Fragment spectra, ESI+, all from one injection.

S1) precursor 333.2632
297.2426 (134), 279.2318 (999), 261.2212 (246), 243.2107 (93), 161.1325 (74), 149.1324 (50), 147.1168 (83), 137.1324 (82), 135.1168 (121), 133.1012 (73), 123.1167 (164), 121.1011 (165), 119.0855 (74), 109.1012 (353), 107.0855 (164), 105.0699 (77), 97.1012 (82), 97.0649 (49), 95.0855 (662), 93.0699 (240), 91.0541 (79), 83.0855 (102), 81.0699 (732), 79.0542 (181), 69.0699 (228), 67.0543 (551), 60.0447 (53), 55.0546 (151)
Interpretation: C18H37O5+; most likely C18H36O5 as [M+H]+. No structure assigned. Likely class: Fatty Acyls. Confidence 0.98. Observed at 155 s.
Possible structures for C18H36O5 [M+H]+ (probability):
- CCCCCC(O)C(O)CC(O)CCCCCCCCC(=O)O (in silico) 0.05
- 9,10,13-trihydroxystearic acid, CCCCCC(O)CCC(O)C(O)CCCCCCCC(=O)O 0.04
- 9,12,13-trihydroxyoctadecanoic acid, CCCCCC(O)C(O)CCC(O)CCCCCCCC(=O)O (in silico) 0.03
- something else 0.88

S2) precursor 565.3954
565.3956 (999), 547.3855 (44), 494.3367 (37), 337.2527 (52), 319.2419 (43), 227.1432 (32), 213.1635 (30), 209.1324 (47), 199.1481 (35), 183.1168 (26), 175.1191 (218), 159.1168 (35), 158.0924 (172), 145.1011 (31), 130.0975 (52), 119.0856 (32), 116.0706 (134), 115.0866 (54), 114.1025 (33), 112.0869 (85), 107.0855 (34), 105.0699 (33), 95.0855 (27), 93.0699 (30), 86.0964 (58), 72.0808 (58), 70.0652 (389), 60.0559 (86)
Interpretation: Fragment formulas: 175.1191 C6H15N4O2+, 158.0924 C6H12N3O2+, 116.0706 C5H10NO2+, 70.0652 C4H8N+. Arg-CA, C30H52N4O6, [M+H]+, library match (level 2). SMILES CC(CCC(=O)NC(CCCN=C(N)N)C(=O)O)C1CCC2C3C(O)CC4CC(O)CCC4(C)C3CC(O)C12C. Observed at 149 s.

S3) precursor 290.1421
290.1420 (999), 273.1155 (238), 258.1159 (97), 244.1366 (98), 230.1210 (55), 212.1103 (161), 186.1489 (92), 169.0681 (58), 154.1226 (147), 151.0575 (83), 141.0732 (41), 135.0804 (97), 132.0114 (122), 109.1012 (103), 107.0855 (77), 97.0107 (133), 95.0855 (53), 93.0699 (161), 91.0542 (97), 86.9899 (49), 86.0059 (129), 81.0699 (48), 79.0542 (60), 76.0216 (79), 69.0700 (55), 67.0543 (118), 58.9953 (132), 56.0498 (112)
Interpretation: C13H24NO4S+; most likely C13H23NO4S as [M+H]+. No structure assigned. Likely class: Carboxylic acids and derivatives. Confidence 0.99. Observed at 146 s.
Possible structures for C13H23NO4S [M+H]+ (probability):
- COC(=O)CCCCCCCC1NC(C(=O)O)CS1 (in silico) 0.19
- something else 0.81

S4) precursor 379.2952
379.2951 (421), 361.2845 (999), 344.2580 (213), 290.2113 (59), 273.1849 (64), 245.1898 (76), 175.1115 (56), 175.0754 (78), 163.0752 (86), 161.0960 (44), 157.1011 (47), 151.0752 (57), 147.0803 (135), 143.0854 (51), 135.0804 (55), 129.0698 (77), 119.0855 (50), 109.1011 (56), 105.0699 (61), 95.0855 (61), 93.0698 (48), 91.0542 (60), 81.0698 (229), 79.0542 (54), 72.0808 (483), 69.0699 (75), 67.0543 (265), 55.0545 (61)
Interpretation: C22H39N2O3+; most likely C22H38N2O3 as [M+H]+. No structure assigned. Confidence 0.74. Observed at 155 s.

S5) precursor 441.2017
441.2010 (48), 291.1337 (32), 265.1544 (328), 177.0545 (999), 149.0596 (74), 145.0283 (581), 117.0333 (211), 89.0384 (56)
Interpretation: C24H28N2O6, [M+H]+: Diferuloyl putrescine or an isomer (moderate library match). C(=CC(=O)NCCCCNC(=O)C=Cc1ccc(O)c(OC)c1)c1ccc(O)c(OC)c1. Class: Phenols. Observed at 148 s.

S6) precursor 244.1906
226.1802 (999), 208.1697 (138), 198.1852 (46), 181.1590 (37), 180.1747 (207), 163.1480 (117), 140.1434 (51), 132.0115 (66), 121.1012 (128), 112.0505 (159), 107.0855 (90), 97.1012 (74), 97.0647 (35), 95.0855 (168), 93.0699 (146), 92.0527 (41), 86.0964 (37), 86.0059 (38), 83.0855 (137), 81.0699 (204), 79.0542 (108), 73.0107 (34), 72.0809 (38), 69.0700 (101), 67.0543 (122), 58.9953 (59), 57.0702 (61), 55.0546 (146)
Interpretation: C13H26NO3+; most likely C13H25NO3 as [M+H]+. No structure assigned. Likely class: Fatty Acyls. Confidence 0.95. Observed at 156 s.
Possible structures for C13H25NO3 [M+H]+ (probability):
- 13-amino-13-oxotridecanoic acid, NC(=O)CCCCCCCCCCCC(=O)O (in silico) 0.21
- something else 0.79

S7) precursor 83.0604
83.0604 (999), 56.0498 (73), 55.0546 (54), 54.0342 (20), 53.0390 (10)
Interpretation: Assigned ions: 56.0498 C3H6N+, 54.0342 C3H4N+. C4H7N2+; most likely C4H6N2 as [M+H]+. No structure assigned. Confidence 0.91. Observed at 145 s.
Possible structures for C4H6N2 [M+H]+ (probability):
- Fomepizole, Cc1cn[nH]c1 0.30
- 4-methylimidazole, Cc1cnc[nH]1 0.05
- N-methylpyrazole, Cn1cccn1 0.04
- 5-methyl-1H-pyrazole, Cc1ccn[nH]1 0.03
- 1-Methylimidazole, Cn1ccnc1 0.03
- something else 0.55

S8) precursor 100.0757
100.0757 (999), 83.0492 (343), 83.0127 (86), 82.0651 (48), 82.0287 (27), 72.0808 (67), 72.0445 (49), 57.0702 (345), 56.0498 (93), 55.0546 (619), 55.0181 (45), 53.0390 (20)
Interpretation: Ion formula C5H10NO+; adduct and structure open. Confidence 1.00. Observed at 152 s.

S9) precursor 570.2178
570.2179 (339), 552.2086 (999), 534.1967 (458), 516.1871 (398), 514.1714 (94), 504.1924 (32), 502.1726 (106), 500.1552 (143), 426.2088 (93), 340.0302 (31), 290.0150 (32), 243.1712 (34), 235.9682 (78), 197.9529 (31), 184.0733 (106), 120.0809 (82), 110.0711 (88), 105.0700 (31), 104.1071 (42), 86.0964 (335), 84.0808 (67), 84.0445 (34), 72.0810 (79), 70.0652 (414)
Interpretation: Precursor ion composition C26H36NO13+; no structure assigned. Observed at 155 s.

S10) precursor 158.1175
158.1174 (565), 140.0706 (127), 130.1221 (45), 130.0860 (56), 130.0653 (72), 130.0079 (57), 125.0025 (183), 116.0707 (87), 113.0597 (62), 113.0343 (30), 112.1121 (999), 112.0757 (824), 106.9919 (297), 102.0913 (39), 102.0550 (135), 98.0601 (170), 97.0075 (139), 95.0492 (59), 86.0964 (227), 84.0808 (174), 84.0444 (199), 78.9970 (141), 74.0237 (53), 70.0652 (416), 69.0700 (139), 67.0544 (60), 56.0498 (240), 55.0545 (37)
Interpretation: Ion formula C8H16NO2+; adduct and structure open. Confidence 0.96. Observed at 150 s.

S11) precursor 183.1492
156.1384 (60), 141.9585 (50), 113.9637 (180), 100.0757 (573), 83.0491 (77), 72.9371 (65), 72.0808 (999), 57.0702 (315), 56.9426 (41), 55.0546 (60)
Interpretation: Ion formula C10H19N2O+; adduct and structure open. Confidence 1.00. Observed at 152 s.

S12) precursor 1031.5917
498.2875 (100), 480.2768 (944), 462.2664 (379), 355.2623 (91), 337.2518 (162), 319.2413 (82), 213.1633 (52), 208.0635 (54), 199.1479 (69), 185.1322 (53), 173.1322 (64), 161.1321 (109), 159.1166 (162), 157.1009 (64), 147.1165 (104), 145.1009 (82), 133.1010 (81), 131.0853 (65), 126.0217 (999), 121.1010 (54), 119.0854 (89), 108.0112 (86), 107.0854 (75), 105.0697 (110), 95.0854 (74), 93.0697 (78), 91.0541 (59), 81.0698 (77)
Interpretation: Ion formula C52H91N2O14S2+; adduct and structure open. Confidence 1.00. Observed at 153 s.
Possible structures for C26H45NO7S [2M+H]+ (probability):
- taurohyocholic acid, CC(CCC(=O)NCCS(=O)(=O)O)C1CCC2C3C(O)C(O)C4CC(O)CCC4(C)C3CCC12C 0.30
- something else 0.70

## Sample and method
Organism or sample type: Mus musculus
MS platform: Q Exactive
Preparation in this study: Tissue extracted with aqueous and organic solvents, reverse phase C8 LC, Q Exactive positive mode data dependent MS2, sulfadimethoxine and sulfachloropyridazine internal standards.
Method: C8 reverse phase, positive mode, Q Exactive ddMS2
Treatment: uninfected control
Time: 12 days post infection
Material: small intestine contents
Title: Mice GIMap Small-Intestine Positive
